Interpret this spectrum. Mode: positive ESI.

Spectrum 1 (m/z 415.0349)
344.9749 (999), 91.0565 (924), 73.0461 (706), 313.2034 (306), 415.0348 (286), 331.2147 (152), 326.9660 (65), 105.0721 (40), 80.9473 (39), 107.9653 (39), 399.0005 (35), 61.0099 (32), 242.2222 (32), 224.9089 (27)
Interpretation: Not annotated. RT = 676 s

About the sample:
Source: Homo sapiens
Mass spectrometer: Orbitrap Fusion Lumos
This injection: method: C18 HSS T3, positive mode; extract: cold ethanol protein precipitation; material: plasma (NIST SRM 1950)
Title: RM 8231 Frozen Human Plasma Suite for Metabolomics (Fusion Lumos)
